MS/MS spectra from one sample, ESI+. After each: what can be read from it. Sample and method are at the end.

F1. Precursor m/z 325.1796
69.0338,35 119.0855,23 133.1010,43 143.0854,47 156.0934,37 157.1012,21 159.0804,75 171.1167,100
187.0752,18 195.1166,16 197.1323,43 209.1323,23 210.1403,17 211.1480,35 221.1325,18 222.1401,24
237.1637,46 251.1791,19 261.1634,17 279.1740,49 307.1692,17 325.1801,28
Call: The ion is C21H25O3+. Estimated probability 0.99. tR 416 s.
Assigned peaks: 325.1801 = precursor; 307.1692 = C21H23O2+ (loss of H2O); 279.1740 = C20H23O+ (loss of CH2O2); 261.1634 = C20H21+ (loss of CH2O2 + H2O); 251.1791 = C19H23+ (loss of C2H2O3); 237.1637 = C18H21+ (loss of C3H4O3); 222.1401 = C17H18+•; 221.1325 = C17H17+; 211.1480 = C16H19+; 210.1403 = C16H18+•; 209.1323 = C16H17+; 197.1323 = C15H17+; 195.1166 = C15H15+; 187.0752 = C12H11O2+; 171.1167 = C13H15+; 159.0804 = C11H11O+; 157.1012 = C12H13+; 156.0934 = C12H12+•; 143.0854 = C11H11+; 133.1010 = C10H13+; 119.0855 = C9H11+; 69.0338 = C4H5O+

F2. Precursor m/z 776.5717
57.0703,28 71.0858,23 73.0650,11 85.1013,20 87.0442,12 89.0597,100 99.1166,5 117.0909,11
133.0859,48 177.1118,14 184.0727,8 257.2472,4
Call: Ion C38H82NO14+, likely [M+NH4]+ of C38H78O14; structure open. Estimated probability 0.92. tR 421 s.
Possible structures for C38H78O14 [M+NH4]+ (probability): CCCCCCCCCCCCOCCOCCOCCOCCOCCOCCOCCOCCOCCOCCOCCOCCOCCO (0.47); not listed (0.53)
Assigned peaks: 257.2472 = C16H33O2+; 177.1118 = C8H17O4+; 133.0859 = C6H13O3+; 117.0909 = C6H13O2+; 99.1166 = C7H15+; 89.0597 = C4H9O2+; 87.0442 = C4H7O2+; 85.1013 = C6H13+; 73.0650 = C4H9O+; 71.0858 = C5H11+; 57.0703 = C4H9+

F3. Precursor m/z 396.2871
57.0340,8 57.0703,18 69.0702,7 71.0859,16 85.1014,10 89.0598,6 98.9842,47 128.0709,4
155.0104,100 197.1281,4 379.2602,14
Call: The ion is C19H43NO5P+. Estimated probability 0.98. tR 437 s.
Possible structures for C19H39O5P [M+NH4]+ (probability): CCCCCCCCCCCCCCCCOCC1COP(=O)(O)O1 (0.18); not listed (0.82)
Assigned peaks: 379.2602 = C19H40O5P+ (loss of NH3); 155.0104 = C3H8O5P+; 98.9842 = H4O4P+; 85.1014 = C6H13+; 71.0859 = C5H11+; 69.0702 = C5H9+; 57.0703 = C4H9+; 57.0340 = C3H5O+

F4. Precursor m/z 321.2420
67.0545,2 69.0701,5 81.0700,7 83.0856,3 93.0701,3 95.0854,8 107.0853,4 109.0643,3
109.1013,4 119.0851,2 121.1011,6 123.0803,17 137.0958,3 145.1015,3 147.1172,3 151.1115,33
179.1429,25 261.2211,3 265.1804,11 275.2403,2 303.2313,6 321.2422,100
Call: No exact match. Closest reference: FA 18:3;O ([M+H-H2O]+ 277.2162), shifted by +44.0262 (+C2H4O). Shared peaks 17, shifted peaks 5. That gives C20H33O3+. Treat the relationship as a lead only. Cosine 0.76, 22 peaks. tR 443 s.
Assigned peaks: 321.2422 = precursor; 303.2313 = C20H31O2+ (loss of H2O); 265.1804 = C16H25O3+ (loss of C4H8); 179.1429 = C12H19O+; 151.1115 = C10H15O+; 147.1172 = C11H15+; 145.1015 = C11H13+; 137.0958 = C9H13O+; 123.0803 = C8H11O+; 121.1011 = C9H13+; 119.0851 = C9H11+; 109.1013 = C8H13+; 109.0643 = C7H9O+; 107.0853 = C8H11+; 95.0854 = C7H11+; 93.0701 = C7H9+; 83.0856 = C6H11+; 81.0700 = C6H9+; 69.0701 = C5H9+; 67.0545 = C5H7+

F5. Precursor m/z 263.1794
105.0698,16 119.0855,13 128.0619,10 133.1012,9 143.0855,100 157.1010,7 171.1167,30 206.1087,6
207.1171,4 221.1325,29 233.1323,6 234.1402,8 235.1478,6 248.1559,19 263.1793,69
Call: The ion is C20H23+. Estimated probability 0.99. tR 447 s.
Assigned peaks: 263.1793 = precursor; 248.1559 = C19H20+•; 235.1478 = C18H19+ (loss of C2H4); 233.1323 = C18H17+ (loss of C2H6); 221.1325 = C17H17+ (loss of C3H6); 207.1171 = C16H15+ (loss of C4H8); 171.1167 = C13H15+ (loss of C7H8); 157.1010 = C12H13+; 143.0855 = C11H11+; 133.1012 = C10H13+; 119.0855 = C9H11+; 105.0698 = C8H9+

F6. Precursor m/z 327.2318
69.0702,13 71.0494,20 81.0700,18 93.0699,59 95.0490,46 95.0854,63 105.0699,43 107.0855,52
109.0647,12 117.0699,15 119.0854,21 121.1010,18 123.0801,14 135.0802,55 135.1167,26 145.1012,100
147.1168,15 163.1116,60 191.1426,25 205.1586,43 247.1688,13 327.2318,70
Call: The ion is C22H31O2+. Estimated probability 1.00. tR 454 s.
Assigned peaks: 327.2318 = precursor; 247.1688 = C16H23O2+ (loss of C6H8); 205.1586 = C14H21O+; 191.1426 = C13H19O+; 163.1116 = C11H15O+; 147.1168 = C11H15+; 145.1012 = C11H13+; 135.1167 = C10H15+; 135.0802 = C9H11O+; 123.0801 = C8H11O+; 121.1010 = C9H13+; 119.0854 = C9H11+; 117.0699 = C9H9+; 109.0647 = C7H9O+; 107.0855 = C8H11+; 105.0699 = C8H9+; 95.0854 = C7H11+; 95.0490 = C6H7O+; 93.0699 = C7H9+; 81.0700 = C6H9+; 71.0494 = C4H7O+; 69.0702 = C5H9+

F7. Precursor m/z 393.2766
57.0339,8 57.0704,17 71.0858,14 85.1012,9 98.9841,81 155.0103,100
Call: The ion is C20H42O5P+. Estimated probability 0.93. tR 463 s.
Possible structures for C20H41O5P [M+H]+ (probability): CCCCCCCCCCCCCCCCCOCC1COP(=O)(O)O1 (0.14); CC(C)CCCCCCCCCCCCCCOCC1COP(=O)(O)O1 (in silico) (0.04); not listed (0.82)
Assigned peaks: 155.0103 = C3H8O5P+; 98.9841 = H4O4P+; 85.1012 = C6H13+; 71.0858 = C5H11+; 57.0704 = C4H9+; 57.0339 = C3H5O+

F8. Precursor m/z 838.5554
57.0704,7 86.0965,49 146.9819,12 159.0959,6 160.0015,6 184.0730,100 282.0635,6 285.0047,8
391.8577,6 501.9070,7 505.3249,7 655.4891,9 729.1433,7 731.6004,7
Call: The ion is C46H81NO10P+. Estimated probability 0.97. tR 464 s.
Assigned peaks: 655.4891 = C34H72O9P+; 184.0730 = C5H15NO4P+; 86.0965 = C5H12N+; 57.0704 = C4H9+

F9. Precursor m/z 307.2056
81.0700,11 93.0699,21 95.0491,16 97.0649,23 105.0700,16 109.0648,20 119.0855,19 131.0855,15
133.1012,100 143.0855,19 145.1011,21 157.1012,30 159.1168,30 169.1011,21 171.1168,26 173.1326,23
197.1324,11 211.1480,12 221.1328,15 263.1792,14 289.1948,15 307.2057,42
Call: The ion is C22H27O+. Estimated probability 0.99. tR 471 s.
Assigned peaks: 307.2057 = precursor; 289.1948 = C22H25+ (loss of H2O); 263.1792 = C20H23+ (loss of C2H4O); 221.1328 = C17H17+ (loss of C5H10O); 211.1480 = C16H19+ (loss of C6H8O); 197.1324 = C15H17+; 173.1326 = C13H17+; 171.1168 = C13H15+; 169.1011 = C13H13+; 159.1168 = C12H15+; 157.1012 = C12H13+; 145.1011 = C11H13+; 143.0855 = C11H11+; 133.1012 = C10H13+; 131.0855 = C10H11+; 119.0855 = C9H11+; 109.0648 = C7H9O+; 105.0700 = C8H9+; 97.0649 = C6H9O+; 95.0491 = C6H7O+; 93.0699 = C7H9+; 81.0700 = C6H9+

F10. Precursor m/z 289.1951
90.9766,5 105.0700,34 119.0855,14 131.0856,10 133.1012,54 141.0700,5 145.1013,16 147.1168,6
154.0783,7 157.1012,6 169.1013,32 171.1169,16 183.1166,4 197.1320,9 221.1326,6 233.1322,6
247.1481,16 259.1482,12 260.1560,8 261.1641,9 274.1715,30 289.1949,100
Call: Tentative composition C22H25+. Estimated probability 0.69. tR 473 s.
Assigned peaks: 289.1949 = precursor; 274.1715 = C21H22+•; 261.1641 = C20H21+ (loss of C2H4); 260.1560 = C20H20+•; 259.1482 = C20H19+ (loss of C2H6); 247.1481 = C19H19+ (loss of C3H6); 233.1322 = C18H17+ (loss of C4H8); 221.1326 = C17H17+ (loss of C5H8); 197.1320 = C15H17+ (loss of C7H8); 183.1166 = C14H15+; 171.1169 = C13H15+; 169.1013 = C13H13+; 157.1012 = C12H13+; 154.0783 = C12H10+•; 147.1168 = C11H15+; 145.1013 = C11H13+; 141.0700 = C11H9+; 133.1012 = C10H13+; 131.0856 = C10H11+; 119.0855 = C9H11+; 105.0700 = C8H9+

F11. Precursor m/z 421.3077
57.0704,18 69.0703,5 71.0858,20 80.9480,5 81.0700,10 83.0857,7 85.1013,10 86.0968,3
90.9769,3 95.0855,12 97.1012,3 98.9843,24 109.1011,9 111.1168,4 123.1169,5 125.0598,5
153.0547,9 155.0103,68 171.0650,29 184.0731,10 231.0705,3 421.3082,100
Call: The ion is C27H42NaO2+. Class: Steroids and steroid derivatives. Another ion of the same compound would help confirm this. Estimated probability 0.95. tR 483 s.
Assigned peaks: 421.3082 = precursor; 125.0598 = C7H9O2+; 123.1169 = C9H15+; 111.1168 = C8H15+; 109.1011 = C8H13+; 97.1012 = C7H13+; 95.0855 = C7H11+; 85.1013 = C6H13+; 83.0857 = C6H11+; 81.0700 = C6H9+; 71.0858 = C5H11+; 69.0703 = C5H9+; 57.0704 = C4H9+

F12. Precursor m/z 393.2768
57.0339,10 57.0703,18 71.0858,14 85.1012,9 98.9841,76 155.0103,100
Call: The ion is C20H42O5P+. Estimated probability 0.93. tR 485 s.
Possible structures for C20H41O5P [M+H]+ (probability): CCCCCCCCCCCCCCCCCOCC1COP(=O)(O)O1 (0.14); CC(C)CCCCCCCCCCCCCCOCC1COP(=O)(O)O1 (in silico) (0.04); not listed (0.82)
Assigned peaks: 155.0103 = C3H8O5P+; 98.9841 = H4O4P+; 85.1012 = C6H13+; 71.0858 = C5H11+; 57.0703 = C4H9+; 57.0339 = C3H5O+

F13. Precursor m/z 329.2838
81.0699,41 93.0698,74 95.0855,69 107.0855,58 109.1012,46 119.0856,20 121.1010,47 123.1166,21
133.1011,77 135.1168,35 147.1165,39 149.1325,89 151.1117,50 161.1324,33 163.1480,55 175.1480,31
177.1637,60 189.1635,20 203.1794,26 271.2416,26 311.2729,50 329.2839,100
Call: The ion is C23H37O+. Estimated probability 0.98. tR 493 s.
Assigned peaks: 329.2839 = precursor; 311.2729 = C23H35+ (loss of H2O); 271.2416 = C20H31+ (loss of C3H6O); 203.1794 = C15H23+; 189.1635 = C14H21+; 177.1637 = C13H21+; 175.1480 = C13H19+; 163.1480 = C12H19+; 161.1324 = C12H17+; 151.1117 = C10H15O+; 149.1325 = C11H17+; 147.1165 = C11H15+; 135.1168 = C10H15+; 133.1011 = C10H13+; 123.1166 = C9H15+; 121.1010 = C9H13+; 119.0856 = C9H11+; 109.1012 = C8H13+; 107.0855 = C8H11+; 95.0855 = C7H11+; 93.0698 = C7H9+; 81.0699 = C6H9+

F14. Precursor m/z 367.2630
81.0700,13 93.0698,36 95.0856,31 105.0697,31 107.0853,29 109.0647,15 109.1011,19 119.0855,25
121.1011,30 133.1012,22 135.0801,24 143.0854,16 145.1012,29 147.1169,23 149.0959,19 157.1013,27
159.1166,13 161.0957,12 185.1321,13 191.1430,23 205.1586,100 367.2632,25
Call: The ion is C25H35O2+. Estimated probability 0.99. tR 499 s.
Possible structures (probability): CC(C=O)=CC=CC=C(C)C=CC=C(C)C=CC1C(C)=CC(O)CC1(C)C as [M+H]+ (0.19); CC(C=O)=CC=CC=C(C)C=CC=C(C)C=CC1(O)C(C)(C)CCCC1(C)O as [M+H-H2O]+ (0.08); not listed (0.73)
Assigned peaks: 367.2632 = precursor; 205.1586 = C14H21O+; 191.1430 = C13H19O+; 185.1321 = C14H17+; 161.0957 = C11H13O+; 159.1166 = C12H15+; 157.1013 = C12H13+; 149.0959 = C10H13O+; 147.1169 = C11H15+; 145.1012 = C11H13+; 143.0854 = C11H11+; 135.0801 = C9H11O+; 133.1012 = C10H13+; 121.1011 = C9H13+; 119.0855 = C9H11+; 109.1011 = C8H13+; 109.0647 = C7H9O+; 107.0853 = C8H11+; 105.0697 = C8H9+; 95.0856 = C7H11+; 93.0698 = C7H9+; 81.0700 = C6H9+

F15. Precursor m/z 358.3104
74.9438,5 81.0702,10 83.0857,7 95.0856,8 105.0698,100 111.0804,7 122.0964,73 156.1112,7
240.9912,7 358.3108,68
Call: Ion C24H40NO+, likely [M+H]+ of C24H39NO; structure open. Estimated probability 0.95. tR 500 s.
Assigned peaks: 358.3108 = precursor; 122.0964 = C8H12N+; 111.0804 = C7H11O+; 105.0698 = C8H9+; 95.0856 = C7H11+; 83.0857 = C6H11+; 81.0702 = C6H9+

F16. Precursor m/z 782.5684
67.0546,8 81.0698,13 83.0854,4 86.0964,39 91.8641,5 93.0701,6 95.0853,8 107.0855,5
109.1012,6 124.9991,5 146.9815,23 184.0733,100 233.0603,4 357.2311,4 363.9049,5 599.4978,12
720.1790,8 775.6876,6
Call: The ion is C42H82NNaO8P+. Class: Glycerophospholipids. Estimated probability 0.95. tR 504 s.
Assigned peaks: 146.9815 = C2H5NaO4P+; 109.1012 = C8H13+; 107.0855 = C8H11+; 95.0853 = C7H11+; 93.0701 = C7H9+; 86.0964 = C5H12N+; 83.0854 = C6H11+; 81.0698 = C6H9+; 67.0546 = C5H7+

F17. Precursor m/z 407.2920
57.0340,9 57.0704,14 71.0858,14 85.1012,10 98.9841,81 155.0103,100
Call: Ion C21H44O5P+, likely [M+H]+ of C21H43O5P; structure open. Estimated probability 0.94. tR 510 s.
Possible structures for C21H43O5P [M+H]+ (probability): CCCCCCCCCCCCCCCCCCOCC1COP(=O)(O)O1 (0.25); CCCCCCCCCCCCCCCCCCOP1(=O)OCC(CO)O1 (in silico) (0.05); not listed (0.70)
Assigned peaks: 155.0103 = C3H8O5P+; 98.9841 = H4O4P+; 85.1012 = C6H13+; 71.0858 = C5H11+; 57.0704 = C4H9+; 57.0340 = C3H5O+

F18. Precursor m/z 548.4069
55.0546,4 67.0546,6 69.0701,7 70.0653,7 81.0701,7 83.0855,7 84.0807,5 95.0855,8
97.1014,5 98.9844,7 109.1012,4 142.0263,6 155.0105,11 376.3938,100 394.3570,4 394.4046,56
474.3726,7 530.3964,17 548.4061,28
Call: [M+H]+ of LPE O-24:2, C29H58NO6P. Estimated probability 0.92. tR 515 s.
Assigned peaks: 548.4061 = precursor; 530.3964 = C29H57NO5P+ (loss of H2O); 394.4046 = C26H52NO+; 376.3938 = C26H50N+; 155.0105 = C3H8O5P+; 142.0263 = C2H9NO4P+; 109.1012 = C8H13+; 98.9844 = H4O4P+; 97.1014 = C7H13+; 95.0855 = C7H11+; 84.0807 = C5H10N+; 83.0855 = C6H11+; 81.0701 = C6H9+; 70.0653 = C4H8N+; 69.0701 = C5H9+; 67.0546 = C5H7+; 55.0546 = C4H7+

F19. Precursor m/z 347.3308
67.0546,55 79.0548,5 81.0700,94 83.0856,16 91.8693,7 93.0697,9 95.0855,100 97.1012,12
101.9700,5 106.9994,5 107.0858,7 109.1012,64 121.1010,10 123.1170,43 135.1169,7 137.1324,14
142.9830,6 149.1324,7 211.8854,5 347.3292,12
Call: The ion is C24H43O+. Estimated probability 0.99. tR 517 s.
Assigned peaks: 347.3292 = precursor; 149.1324 = C11H17+; 137.1324 = C10H17+; 135.1169 = C10H15+; 123.1170 = C9H15+; 121.1010 = C9H13+; 109.1012 = C8H13+; 107.0858 = C8H11+; 97.1012 = C7H13+; 95.0855 = C7H11+; 93.0697 = C7H9+; 83.0856 = C6H11+; 81.0700 = C6H9+; 79.0548 = C6H7+; 67.0546 = C5H7+

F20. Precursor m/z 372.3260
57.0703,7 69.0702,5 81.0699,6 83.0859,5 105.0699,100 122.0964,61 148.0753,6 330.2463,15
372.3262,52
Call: Ion C25H42NO+, likely [M+H]+ of C25H41NO; structure open. Estimated probability 0.93. tR 520 s.
Assigned peaks: 372.3262 = precursor; 148.0753 = C9H10NO+; 122.0964 = C8H12N+; 105.0699 = C8H9+; 83.0859 = C6H11+; 81.0699 = C6H9+; 69.0702 = C5H9+; 57.0703 = C4H9+

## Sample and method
Source given for the study: environmental samples
Mass spectrometer: Q Exactive
Method: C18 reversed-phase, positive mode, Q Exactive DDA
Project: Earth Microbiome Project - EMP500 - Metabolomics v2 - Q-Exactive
